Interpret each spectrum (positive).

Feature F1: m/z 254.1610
strong (>30%): 195.1127 [C10H15N2O2+ loss of CH5N3] 254.1616 [C11H20N5O2+ (precursor)]
medium (5-30%): 167.1179 [C9H15N2O+ loss of C2H5N3O] 194.1288 [C10H16N3O+ loss of CH4N2O]
weak (<5%): 86.0601 98.0600 [C5H8NO+] 125.0708 [C6H9N2O+] 183.0762 237.1364
Ion formula C11H20N5O2+; adduct and structure open. Class: Carboxylic acids and derivatives. Eluted at 0.5 min.

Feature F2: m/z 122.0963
strong (>30%): 105.0699 [C8H9+ loss of NH3]
medium (5-30%): 79.0180 88.0232 122.0964 [C8H12N+ (precursor)]
Ion formula C8H12N+; adduct and structure open. Class: Benzene and substituted derivatives. Eluted at 0.6 min.

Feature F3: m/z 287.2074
strong (>30%): 86.0965 [C5H12N+] 197.1284 [C10H17N2O2+ loss of C3H10N2O] 225.1234
medium (5-30%): 84.0444 [C4H6NO+] 115.0866 [C5H11N2O+] 129.0656 [C5H9N2O2+] 129.1021 [C6H13N2O+] 131.1178 [C6H15N2O+] 136.0755 [C8H10NO+] 143.1181 [C7H15N2O+] 145.1336 [C7H17N2O+] 171.1129 [C8H15N2O2+] 242.1500 [C11H20N3O3+ loss of C2H7N]
weak (<5%): 88.1122 117.1022 141.0659
Level 4: C13H26N4O3 | [M+H]+. Eluted at 1.2 min.

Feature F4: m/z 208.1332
strong (>30%): 84.9598 121.0648 [C8H9O+ loss of C4H9NO] 166.0863 [C9H12NO2+ loss of C3H6]
medium (5-30%): 102.9702 120.9806 125.9863 143.9968 163.1119 [C11H15O+ loss of CH3NO] 208.1324 [C12H18NO2+ (precursor)]
weak (<5%): 120.0805 162.0078
Ion formula C12H18NO2+; adduct and structure open. Eluted at 2.6 min.

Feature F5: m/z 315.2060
strong (>30%): 315.2065 [C19H27N2O2+ (precursor)]
medium (5-30%): 86.0965 [C5H12N+] 123.0916 [C7H11N2+] 165.1021 [C9H13N2O+] 192.1381 [C12H18NO+] 287.2113 [C18H27N2O+ loss of CO]
weak (<5%): 80.9480 96.0806 [C6H10N+] 109.0644 [C7H9O+] 128.8782 132.1015 [C6H14NO2+] 137.1074 [C8H13N2+] 156.1020 [C8H14NO2+] 175.1118 [C12H15O+] 247.1194 272.1476 273.1596 [C16H21N2O2+ loss of C3H6] 298.1785
Ion formula C19H27N2O2+; adduct and structure open. Eluted at 3.2 min.

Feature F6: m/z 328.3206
strong (>30%): 104.0707 [C4H10NO2+] 310.1797 328.3210 [C20H42NO2+ (precursor)]
weak (<5%): 85.1013 300.1953
Ion formula C20H42NO2+; adduct and structure open. Eluted at 5.1 min.

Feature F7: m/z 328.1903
strong (>30%): 285.1356 [C17H19NO3+•] 313.1667 [C19H23NO3+•]
medium (5-30%): 268.1326 [C17H18NO2+ loss of C3H8O] 284.1278 [C17H18NO3+ loss of C3H8] 286.1433 [C17H20NO3+ loss of C3H6] 312.1588 [C19H22NO3+ loss of CH4] 328.1898 [C20H26NO3+ (precursor)]
weak (<5%): 270.1121 298.1435
Ion formula C20H26NO3+; adduct and structure open. Eluted at 5.2 min.

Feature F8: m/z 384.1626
strong (>30%): 252.0687 [C12H14NO3S+]
medium (5-30%): 177.0909 [C11H13O2+] 384.1628 [C22H26NO3S+ (precursor)]
weak (<5%): 178.0321 [C9H8NOS+] 206.0634
Likely formula C22H25NO3S ([M+H]+, ion C22H26NO3S+). Eluted at 5.3 min.

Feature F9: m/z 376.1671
strong (>30%): 105.0699 [C8H9+] 183.0571 [C10H12ClO+] 376.1674 [C21H27ClNO3+ (precursor)]
medium (5-30%): 322.1798 [C21H24NO2+ loss of H3ClO]
weak (<5%): 119.0856 133.1011 147.0804 219.0572 [C13H12ClO+] 226.0630 [C11H13ClNO2+]
Ion formula C21H27ClNO3+; adduct and structure open. Class: Prenol lipids. Eluted at 5.4 min.

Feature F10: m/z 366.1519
strong (>30%): 351.1289 [C21H21NO2S+•] 366.1522 [C22H24NO2S+ (precursor)]
medium (5-30%): 91.0543 [C7H7+] 119.0855 [C9H11+] 323.0964 [C19H17NO2S+•]
weak (<5%): 89.0597 160.0755 [C10H10NO+] 163.1112 [C11H15O+] 174.0913 [C11H12NO+] 192.0469 [C10H10NOS+] 204.0482 [C11H10NOS+] 216.0477 [C12H10NOS+] 238.2535 274.2298 290.1161 [C19H16NO2+ loss of C3H8S] 322.0886 [C19H16NO2S+ loss of C3H8] 324.1043 [C19H18NO2S+ loss of C3H6] 330.3154 332.1643 [C22H22NO2+ loss of H2S] 333.1719 348.1470 350.1217 [C21H20NO2S+ loss of CH4]
Ion formula C22H24NO2S+; adduct and structure open. This ion alone may not settle the call. Eluted at 5.4 min.

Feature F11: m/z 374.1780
strong (>30%): 93.0696 [C7H9+] 314.1215 [C18H20NO2S+ loss of C3H8O] 356.1682 [C21H26NO2S+ loss of H2O] 359.1544 [C20H25NO3S+•] 374.1785 [C21H28NO3S+ (precursor)]
medium (5-30%): 79.0545 [C6H7+] 81.0700 [C6H9+] 91.0542 [C7H7+] 95.0854 [C7H11+] 105.0699 [C8H9+] 107.0856 [C8H11+] 109.1013 [C8H13+] 117.0696 [C9H9+] 119.0855 [C9H11+] 121.1012 [C9H13+] 127.0755 [C7H11O2+] 131.0855 [C10H11+] 133.1009 [C10H13+] 145.1011 [C11H13+] 147.1166 [C11H15+] 159.1174 [C12H15+] 161.1321 [C12H17+] 162.0918 [C10H12NO+] 171.1172 [C13H15+] 173.1319 [C13H17+] 208.0786 [C11H14NOS+] 313.1150 326.1206 [C19H20NO2S+ loss of C2H8O] 342.1547
weak (<5%): 129.0693 [C10H9+] 135.1165 [C10H15+] 149.0960 [C10H13O+] 175.1482 [C13H19+] 313.2521 333.2044 341.1455
Likely formula C21H27NO3S ([M+H]+, ion C21H28NO3S+). Eluted at 5.8 min.

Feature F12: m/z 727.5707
strong (>30%): 86.0965 [C5H12N+] 146.9818 [C2H5NaO4P+] 544.5057 [C34H67NNaO2+] 668.4984 [C36H72NNaO6P+ loss of C3H9N] 727.5729 [C39H81N2NaO6P+ (precursor)]
medium (5-30%): 522.5249 [C34H68NO2+]
weak (<5%): 184.0741
Likely formula C39H81N2O6P ([M+Na]+, ion C39H81N2NaO6P+). Eluted at 6.7 min.

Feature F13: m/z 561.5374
strong (>30%): 280.2633 [C18H34NO+] 307.3104 [C20H39N2+] 308.2943 [C20H38NO+]
medium (5-30%): 279.2795 [C18H35N2+] 297.2897 [C18H37N2O+] 325.3210 [C20H41N2O+]
Likely formula C36H68N2O2 ([M+H]+, ion C36H69N2O2+). Class: Fatty Acyls. Eluted at 8.5 min.
Chance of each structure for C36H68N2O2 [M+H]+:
- CCCCCCC=CCCCCCCCC(=O)NCCNC(=O)CCCCCCCC=CCCCCCCCC (in silico), p=0.20
- none of these, p=0.80

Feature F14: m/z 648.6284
strong (>30%): 264.2685 [C18H34N+]
medium (5-30%): 252.2684 [C17H34N+] 262.2527 [C18H32N+] 282.2790 [C18H36NO+] 630.6192 [C42H80NO2+ loss of H2O]
weak (<5%): 82.0653
Fragments are those of a ceramide. Mass fits Cer 18:1;O2/24:1, C42H81NO3, as [M+H]+. Eluted at 9.4 min.

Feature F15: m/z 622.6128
strong (>30%): 264.2684 [C18H34N+]
medium (5-30%): 236.2374 [C16H30N+] 252.2682 [C17H34N+] 282.2787 [C18H36NO+] 604.6019 [C40H78NO2+ loss of H2O]
weak (<5%): 586.5903
[M+H]+ of Cer 18:1;O2/22:0, C40H79NO3 (rule-based lipid annotation). Eluted at 9.4 min.

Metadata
Organism or sample type: Homo sapiens
Acquired on: Q Exactive
Sample: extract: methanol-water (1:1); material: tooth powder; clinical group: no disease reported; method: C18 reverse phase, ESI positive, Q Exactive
Study: phase2 1000 teeth
Keywords: Teeth, Stains
